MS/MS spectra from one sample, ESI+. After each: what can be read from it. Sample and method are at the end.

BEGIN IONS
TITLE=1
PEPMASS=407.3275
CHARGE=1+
84.0817 529 C5H10N+
85.0863 61
93.0707 58 C7H9+
109.1030 47
129.1031 552 C6H13N2O+
130.0864 999 C6H12NO2+
145.1005 54 C11H13+
147.1127 519 C6H15N2O2+
405.2234 89
407.3260 330 C24H43N2O3+ precursor
END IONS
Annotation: Likely formula C24H42N2O3 ([M+H]+, ion C24H43N2O3+). Retention time: 5.8 min.

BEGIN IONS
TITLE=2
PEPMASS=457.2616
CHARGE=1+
95.0860 320 C7H11+
145.1017 306 C11H13+
147.1169 348 C11H15+
159.1167 360 C12H15+
161.1320 310 C12H17+
173.1332 265 C13H17+
199.1472 275
341.2831 588
421.2397 999 C24H37O4S+
422.2440 397
END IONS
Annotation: Composition C24H41O6S+; not identified further. Class: Steroids and steroid derivatives. Retention time: 5.8 min.
Candidates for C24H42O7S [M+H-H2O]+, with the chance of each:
- 26% Petromyzonol sulfate, CC(CCCOS(=O)(=O)O)C1CCC2C3C(O)CC4CC(O)CCC4(C)C3CC(O)C12C
- 74% something else

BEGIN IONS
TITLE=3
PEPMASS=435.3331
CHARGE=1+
112.0870 107 C5H10N3+
115.0864 71 C5H11N2O+
116.0707 220 C5H10NO2+
130.0972 77 C5H12N3O+
158.0924 430 C6H12N3O2+
159.0957 40
175.1188 340 C6H15N4O2+
376.2852 188 C23H38NO3+
418.3057 137 C24H40N3O3+
435.3329 999 C24H43N4O3+ precursor
END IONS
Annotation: Likely formula C24H42N4O3 ([M+H]+, ion C24H43N4O3+). Class: Carboxylic acids and derivatives. Retention time: 5.8 min.

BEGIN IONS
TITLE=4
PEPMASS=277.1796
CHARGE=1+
81.0714 125
95.0850 73 C7H11+
105.0710 54
109.0648 164 C7H9O+
133.1010 150 C10H13+
135.0796 50 C9H11O+
135.1173 54 C10H15+
137.0595 999 C8H9O2+
147.1181 77
161.0957 48 C11H13O+
END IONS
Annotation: Composition C17H25O3+; not identified further. Retention time: 5.8 min.

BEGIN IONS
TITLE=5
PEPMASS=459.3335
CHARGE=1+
112.0871 62 C5H10N3+
115.0872 52 C5H11N2O+
116.0710 145 C5H10NO2+
131.0855 52 C10H11+
158.0921 270 C6H12N3O2+
175.1185 346 C6H15N4O2+
400.2849 93 C25H38NO3+
442.3091 60
457.3295 222
459.3335 999
END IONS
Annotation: Likely formula C26H42N4O3 ([M+H]+, ion C26H43N4O3+). Class: Carboxylic acids and derivatives. Retention time: 5.9 min.

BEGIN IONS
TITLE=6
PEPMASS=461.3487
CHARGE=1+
112.0876 102 C5H10N3+
115.0864 61 C5H11N2O+
116.0706 166 C5H10NO2+
119.0855 58 C9H11+
130.0978 66 C5H12N3O+
133.1009 64 C10H13+
158.0926 289 C6H12N3O2+
175.1187 375 C6H15N4O2+
402.2993 103
461.3483 999 C26H45N4O3+ precursor
END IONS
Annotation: [M+H]+ of FA 20:4 amide of arginine, C26H44N4O3; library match, given at the level the spectrum supports. The chain is known only by its carbons and double bonds. Class: N-acyl amide. Retention time: 6.0 min.

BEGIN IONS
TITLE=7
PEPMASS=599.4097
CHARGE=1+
121.1012 269 C9H13+
157.1009 289 C12H13+
165.0906 480 C10H13O2+
167.1063 260 C10H15O2+
203.1427 394 C14H19O+
221.1529 647 C14H21O2+
233.1529 610 C15H21O2+
507.3470 916 C33H47O4+
508.3505 305
599.4094 999 C40H55O4+ precursor
END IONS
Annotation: Composition C40H55O4+; not identified further. Class: Prenol lipids. Retention time: 6.0 min.

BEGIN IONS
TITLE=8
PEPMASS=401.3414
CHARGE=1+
95.0859 478 C7H11+
133.1010 622 C10H13+
135.1166 749 C10H15+
137.0598 656 C8H9O2+
147.1167 774 C11H15+
161.1321 841 C12H17+
175.1475 539 C13H19+
201.1628 587
215.1791 864 C16H23+
401.3409 999 C27H45O2+ precursor
END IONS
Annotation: Composition C27H45O2+; not identified further. Class: Steroids and steroid derivatives. Retention time: 6.1 min.
Candidates, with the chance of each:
- 15% CC(CCCC(CO)CO)C1CCC2C3C(O)CC4CC(O)CCC4(C)C3CCC12C as [M+H-2H2O]+
- 4% 3beta-Hydroxy-5beta-cholestan-26-oic acid, CC(CCCC(C)C1CCC2C3CCC4CC(O)CCC4(C)C3CCC12C)C(=O)O as [M+H-H2O]+
- 81% something else

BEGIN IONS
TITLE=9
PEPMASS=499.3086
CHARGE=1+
135.1168 108 C10H15+
161.1324 121 C12H17+
189.1634 109 C14H21+
201.1635 141 C15H21+
203.1786 106
215.1791 165 C16H23+
401.3411 999 C27H45O2+
402.3450 286
496.3629 412
497.3669 207
END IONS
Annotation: Composition C27H47O6S+; not identified further. Class: Steroids and steroid derivatives. Retention time: 6.1 min.

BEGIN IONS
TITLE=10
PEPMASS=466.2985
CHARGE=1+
109.1006 199 C8H13+
121.1011 213 C9H13+
126.0223 999 C2H8NO3S+
135.1161 279 C10H15+
149.1326 312 C11H17+
177.1261 204
184.0733 491 C9H12O4+•
323.2723 349
341.2846 570 C24H37O+
466.2985 574 C26H44NO4S+ precursor
END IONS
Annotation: Precursor ion composition C26H44NO4S+; no structure assigned. Retention time: 6.2 min.

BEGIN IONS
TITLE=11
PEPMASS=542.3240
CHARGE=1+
86.0974 49 C5H12N+
104.1074 235 C5H14NO+
125.0000 64 C2H6O4P+
184.0730 999 C5H15NO4P+
185.0757 63
441.3329 61
459.3441 82
460.3477 46
524.3129 37
542.3234 122 C28H49NO7P+ precursor
END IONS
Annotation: lysophosphatidylcholine; LPC 20:5; C28H48NO7P; [M+H]+. Retention time: 6.2 min.

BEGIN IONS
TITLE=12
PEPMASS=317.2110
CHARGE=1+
79.0557 364
91.0549 440 C7H7+
105.0701 531 C8H9+
107.0855 356 C8H11+
117.0705 591 C9H9+
119.0859 514 C9H11+
129.0698 482 C10H9+
131.0852 999 C10H11+
143.0851 429 C11H11+
145.1017 395 C11H13+
END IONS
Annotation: Likely formula C20H28O3 ([M+H]+, ion C20H29O3+). Retention time: 6.2 min.
Candidates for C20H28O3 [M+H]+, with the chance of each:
- 8% CCC=CCC1C(=O)C=CC1CC=CCC=CCCCC(=O)O
- 7% 15-deoxy-PGJ2, CCCCCC=CC=C1C(=O)C=CC1CC=CCCCC(=O)O
- 7% CC(C)c1ccc2c(c1)C(O)CC1C(C)(C(=O)O)CCCC21C
- 5% CCC=CC=COC=CC=CCC=CCC=CCCCC(=O)O
- 73% something else

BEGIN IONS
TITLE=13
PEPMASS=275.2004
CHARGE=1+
79.0557 284
91.0552 873 C7H7+
105.0702 999 C8H9+
117.0703 426 C9H9+
119.0854 825 C9H11+
131.0854 635 C10H11+
133.1009 549 C10H13+
145.1012 351 C11H13+
147.1174 309 C11H15+
159.1172 258 C12H15+
END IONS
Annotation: Composition C18H27O2+; not identified further. Class: Fatty Acyls. Retention time: 6.3 min.

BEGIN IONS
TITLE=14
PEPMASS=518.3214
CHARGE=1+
86.0970 72 C5H12N+
104.1075 344 C5H14NO+
146.9816 434 C2H5NaO4P+
184.0730 999
313.2733 401 C19H37O3+
314.2766 84
401.3397 80
459.2477 727 C21H41NaO7P+
460.2500 158
518.3216 161 C24H50NNaO7P+ precursor
END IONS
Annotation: Composition C24H50NNaO7P+; not identified further. Class: Glycerophospholipids. Retention time: 6.5 min.

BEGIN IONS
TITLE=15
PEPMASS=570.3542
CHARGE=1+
86.0972 37
104.1074 215 C5H14NO+
124.9999 41 C2H6O4P+
173.0203 26
184.0729 999 C5H15NO4P+
185.0763 56
258.1096 26
385.2732 75 C25H37O3+
552.3444 38
570.3549 170 C30H53NO7P+ precursor
END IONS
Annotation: Lipid: LPC 22:5 (C30H52NO7P, [M+H]+). Retention time: 6.5 min.

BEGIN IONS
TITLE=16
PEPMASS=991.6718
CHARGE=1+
104.1074 111 C5H14NO+
184.0731 217 C5H15NO4P+
478.3295 56 C24H49NO6P+
479.3328 16
496.3401 999 C24H51NO7P+
497.3435 264
498.3455 45
510.3556 13
599.4395 13
991.6725 165 C48H101N2O14P2+ precursor
END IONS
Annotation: Composition C48H101N2O14P2+; not identified further. Class: Glycerophospholipids. Retention time: 6.6 min.

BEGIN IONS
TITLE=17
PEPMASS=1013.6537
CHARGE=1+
104.1073 221 C5H14NO+
184.0722 29
459.2490 328
460.2531 70
496.3408 180
497.3423 47
518.3215 999 C24H50NNaO7P+
519.3250 282
520.3298 75
1013.6540 173 C48H100N2NaO14P2+ precursor
END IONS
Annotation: Composition C48H100N2NaO14P2+; not identified further. Class: Glycerophospholipids. Retention time: 6.6 min.

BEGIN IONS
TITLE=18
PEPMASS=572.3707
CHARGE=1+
86.0975 36
104.1074 226 C5H14NO+
125.0000 42 C2H6O4P+
184.0731 999 C5H15NO4P+
185.0763 56
258.1100 21
387.2883 19
554.3598 49 C30H53NO6P+
555.3632 15
572.3705 198 C30H55NO7P+ precursor
END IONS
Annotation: Lipid: LPC 22:4 (C30H54NO7P, [M+H]+). The chain is known only by its carbons and double bonds. Retention time: 6.8 min.

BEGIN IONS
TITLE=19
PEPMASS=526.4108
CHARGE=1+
100.1115 25 C6H14N+
144.1015 53 C7H14NO2+
155.0097 30
184.0730 59
236.1478 62
290.1605 32 C13H24NO6+
339.2901 186 C21H39O3+
340.2940 50
352.2855 26 C21H38NO3+
526.4103 999 C30H56NO6+ precursor
END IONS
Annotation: Lipid: LDGTS 20:2 (C30H55NO6, [M+H]+). Retention time: 6.9 min.

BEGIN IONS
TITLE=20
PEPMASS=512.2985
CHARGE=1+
88.0408 60
98.9849 84 H4O4P+
104.1082 82
155.0103 182 C3H8O5P+
173.0215 76 C3H10O6P+
184.0721 189
327.2890 999 C20H39O3+
328.2921 255
337.2735 91 C21H37O3+
340.2820 96
END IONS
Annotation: Composition C23H47NO9P+; not identified further. Class: Glycerophospholipids. Retention time: 7.0 min.

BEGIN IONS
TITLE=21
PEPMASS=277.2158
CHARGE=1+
79.0557 491
93.0705 730 C7H9+
95.0863 522 C7H11+
105.0709 567 C8H9+
107.0860 656 C8H11+
119.0853 505 C9H11+
121.1012 999 C9H13+
133.1010 530 C10H13+
135.1165 605 C10H15+
147.1168 541 C11H15+
END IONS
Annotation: Composition C18H29O2+; not identified further. Retention time: 7.3 min.

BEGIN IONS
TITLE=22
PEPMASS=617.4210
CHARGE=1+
109.1017 999 C8H13+
119.0859 168 C9H11+
121.1015 163 C9H13+
135.0807 251 C9H11O+
145.1013 168 C11H13+
147.0804 363 C10H11O+
157.1011 210 C12H13+
159.0806 195 C11H11O+
161.0961 215 C11H13O+
167.1064 214 C10H15O2+
END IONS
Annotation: Likely formula C40H56O5 ([M+H]+, ion C40H57O5+). Class: Prenol lipids. Retention time: 7.4 min.
Candidates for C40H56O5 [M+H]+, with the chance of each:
- 44% Fucoxanthinol, CC(C=C=C1C(C)(C)CC(O)CC1(C)O)=CC=CC(C)=CC=CC=C(C)C=CC=C(C)C(=O)CC12OC1(C)CC(O)CC2(C)C
- 5% Allenicmytiloxanthin, CC(C=C=C1C(C)(C)CC(O)CC1(C)O)=CC=CC(C)=CC=CC=C(C)C=CC=C(C)C(O)=CC(=O)C1(C)CC(O)CC1(C)C
- 5% CC(C=CC=C(C)C=CC12OC1(C)CC(O)CC2(C)C)=CC=CC=C(C)C=CC=C(C=C=C1C(C)(C)CC(O)CC1(C)O)CO
- 46% something else

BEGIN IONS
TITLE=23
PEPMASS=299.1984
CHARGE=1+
91.0552 168 C7H7+
105.0707 266 C8H9+
109.1011 999 C8H13+
117.0689 249
131.0856 240 C10H11+
143.0852 236 C11H11+
145.1012 203 C11H13+
156.0907 154
157.1005 199 C12H13+
183.1166 320
END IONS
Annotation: Composition C18H28NaO2+; not identified further. Another ion of the same compound would help confirm this. Retention time: 7.4 min.

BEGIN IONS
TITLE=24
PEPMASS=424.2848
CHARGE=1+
91.0544 51 C7H7+
105.0707 71 C8H9+
119.0849 77 C9H11+
120.0810 999 C8H10N+
121.0844 125
131.0495 55 C9H7O+
159.1154 49
161.1324 65 C12H17+
166.0865 388 C9H12NO2+
167.0882 50
END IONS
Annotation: Likely formula C27H37NO3 ([M+H]+, ion C27H38NO3+). Class: Carboxylic acids and derivatives. Retention time: 7.4 min.

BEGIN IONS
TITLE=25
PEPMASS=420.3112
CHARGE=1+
119.0496 155 C8H7O+
120.0806 78
123.0435 175 C7H7O2+
136.0758 999 C8H10NO+
137.0796 117
147.0455 190
156.0319 82
165.0547 814 C9H9O3+
182.0811 443 C9H12NO3+
420.3123 102 C25H42NO4+ precursor
END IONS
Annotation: Level 2: Tyr-C16:0 | C25H41NO4 | [M+H]+ | C(=O)(O)C(Cc1ccc(O)cc1)NC(=O)CCCCCCCCCCCCCCC Branching and double-bond position are not determined by this spectrum. (Carboxylic acids and derivatives). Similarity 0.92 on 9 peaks. Retention time: 7.5 min.

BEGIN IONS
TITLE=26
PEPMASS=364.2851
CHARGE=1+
122.0964 377 C8H12N+
126.0219 56
136.1115 215 C9H14N+
149.1193 67 C10H15N+•
164.1437 509 C11H18N+
165.1454 76
180.1383 65 C11H18NO+
306.2441 284 C19H32NO2+
307.2466 99
364.2851 999 C22H38NO3+ precursor
END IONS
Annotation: Composition C22H38NO3+; not identified further. Retention time: 7.6 min.
Candidates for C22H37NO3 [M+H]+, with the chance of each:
- 28% CC(=CCC(C)C=C1CN2CCCC2C(C)(O)C1)C1OC(C)(C)OC1C
- 72% something else

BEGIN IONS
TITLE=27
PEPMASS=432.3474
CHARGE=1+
119.0729 58
120.0806 125 C8H10N+
313.2727 30
358.3458 21
368.3298 121
369.3332 31
386.3419 999 C26H44NO+
387.3448 302
388.3477 32
432.3477 58 C27H46NO3+ precursor
END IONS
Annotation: Likely formula C27H45NO3 ([M+H]+, ion C27H46NO3+). Retention time: 7.6 min.

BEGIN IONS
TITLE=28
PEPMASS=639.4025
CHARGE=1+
467.2928 31 C31H40NaO2+
485.3035 126 C31H42NaO3+
486.3066 49
547.3405 38
548.3410 15
603.3828 15
621.3914 101 C40H54NaO4+
622.3948 47
623.3976 13
639.4021 999 C40H56NaO5+ precursor
END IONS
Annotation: Likely formula C40H56O5 ([M+Na]+, ion C40H56NaO5+). Class: Prenol lipids. Retention time: 7.6 min.
Candidates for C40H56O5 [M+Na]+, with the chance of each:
- 29% Fucoxanthinol, CC(C=C=C1C(C)(C)CC(O)CC1(C)O)=CC=CC(C)=CC=CC=C(C)C=CC=C(C)C(=O)CC12OC1(C)CC(O)CC2(C)C
- 3% Allenicmytiloxanthin, CC(C=C=C1C(C)(C)CC(O)CC1(C)O)=CC=CC(C)=CC=CC=C(C)C=CC=C(C)C(O)=CC(=O)C1(C)CC(O)CC1(C)C
- 68% something else

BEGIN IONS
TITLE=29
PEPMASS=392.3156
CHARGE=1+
86.0977 929
93.0711 139
95.0854 128 C7H11+
105.0698 116 C8H9+
107.0860 162 C8H11+
121.1018 104 C9H13+
132.1020 999 C6H14NO2+
133.1028 132
135.1162 151 C10H15+
261.2218 147 C18H29O+
END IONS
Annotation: Likely formula C24H41NO3 ([M+H]+, ion C24H42NO3+). Class: Carboxylic acids and derivatives. Retention time: 7.7 min.

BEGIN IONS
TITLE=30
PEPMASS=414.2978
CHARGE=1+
86.0972 264 C5H12N+
104.0532 122
119.0862 114 C9H11+
131.0862 164 C10H11+
132.1015 210 C6H14NO2+
133.0315 201
133.1018 115 C10H13+
145.1019 150 C11H13+
150.0578 132
414.2972 999 C24H41NNaO3+ precursor
END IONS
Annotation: Likely formula C24H41NO3 ([M+Na]+, ion C24H41NNaO3+). Class: Carboxylic acids and derivatives. Another ion of the same compound would help confirm this. Retention time: 7.7 min.

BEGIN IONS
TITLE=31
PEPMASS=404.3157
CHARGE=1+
91.0541 55
93.0707 62
105.0705 100
118.0864 97 C5H12NO2+
119.0853 86 C9H11+
120.0810 999 C8H10N+
121.0845 81
131.0856 58 C10H11+
133.1013 101
166.0860 290 C9H12NO2+
END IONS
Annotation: Level 3: C25H41NO3 | [M+H]+ | Phe-C16:0 or isomer | CCCCCCCCCCCCCCCC(=O)NC(Cc1ccccc1)C(=O)O The isomer FA 16:0 amide of phenylalanine fits about as well. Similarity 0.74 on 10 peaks. Retention time: 7.8 min.

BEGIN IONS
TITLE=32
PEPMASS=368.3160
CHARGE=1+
81.0715 67
83.0871 97
86.0975 999
87.1011 67
93.0703 65 C7H9+
95.0863 61 C7H11+
107.0853 67 C8H11+
132.1024 789 C6H14NO2+
135.1172 55 C10H15+
137.0581 102
END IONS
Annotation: Lipid FA 16:1 amide of leucine (C22H41NO3, [M+H]+), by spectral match. Class: N-acyl amide. Retention time: 7.8 min.

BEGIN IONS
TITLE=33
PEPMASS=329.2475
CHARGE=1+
91.0547 615 C7H7+
105.0707 650 C8H9+
119.0856 765 C9H11+
131.0855 999 C10H11+
133.1008 774 C10H13+
145.1011 730 C11H13+
147.1162 649 C11H15+
159.1161 847 C12H15+
161.1320 718 C12H17+
329.2470 843 C22H33O2+ precursor
END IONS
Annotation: Composition C22H33O2+; not identified further. Retention time: 7.9 min.

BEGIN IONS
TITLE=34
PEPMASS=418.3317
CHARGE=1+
86.0974 999 C5H12N+
91.0550 308 C7H7+
105.0709 489 C8H9+
119.0862 399 C9H11+
131.0856 303 C10H11+
132.1019 933 C6H14NO2+
133.1020 522 C10H13+
147.1163 319 C11H15+
203.1799 418 C15H23+
416.3120 406
END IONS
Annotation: Likely formula C26H43NO3 ([M+H]+, ion C26H44NO3+). Class: Carboxylic acids and derivatives. Retention time: 8.0 min.

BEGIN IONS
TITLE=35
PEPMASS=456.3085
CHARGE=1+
120.0820 114
121.0842 49
341.2344 50
342.2401 999 C20H33NNaO2+
343.2426 172
344.2472 53
412.3172 341
413.3231 111
438.2984 133 C26H41NNaO3+
456.3080 540 C26H43NNaO4+ precursor
END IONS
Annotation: Composition C26H43NNaO4+; not identified further. Another ion of the same compound would help confirm this. Retention time: 8.1 min.

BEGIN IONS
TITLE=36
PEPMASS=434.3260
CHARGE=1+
148.1113 148 C10H14N+
176.1446 69
250.1795 60 C15H24NO2+
264.1954 68 C16H26NO2+
290.2119 82 C18H28NO2+
319.2504 130 C20H33NO2+•
320.2573 103
388.3206 60 C25H42NO2+
416.3141 101
434.3260 999 C26H44NO4+ precursor
END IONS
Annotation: Composition C26H44NO4+; not identified further. Retention time: 8.1 min.

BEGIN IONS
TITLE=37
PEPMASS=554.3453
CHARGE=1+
88.0405 52
98.9845 72 H4O4P+
155.0103 203 C3H8O5P+
173.0195 106
184.0735 31
369.3362 999 C23H45O3+
370.3375 253
371.3430 41
382.3339 103
383.3357 42
END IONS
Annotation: Composition C26H53NO9P+; not identified further. Class: Glycerophospholipids. Retention time: 8.2 min.

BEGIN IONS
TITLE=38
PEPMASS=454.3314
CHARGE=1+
93.0690 46 C7H9+
120.0808 999 C8H10N+
121.0835 99
131.0497 56 C9H7O+
149.0623 48
163.1457 30
166.0864 351 C9H12NO2+
167.0912 28
289.2562 38
454.3271 261 C29H44NO3+ precursor
END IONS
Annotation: Likely formula C29H43NO3 ([M+H]+, ion C29H44NO3+). Class: Carboxylic acids and derivatives. Retention time: 8.3 min.

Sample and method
Sample origin: Kyphosus vaigiensis
MS platform: maXis
Preparation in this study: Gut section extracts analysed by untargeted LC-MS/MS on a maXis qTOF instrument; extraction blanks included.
Material: gut (foregut or midgut)
Treatment: Sargassum diet
Setting: farmed
Project: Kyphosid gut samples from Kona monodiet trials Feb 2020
Keywords: fish, seaweed, digestion, metabolomics
Accession: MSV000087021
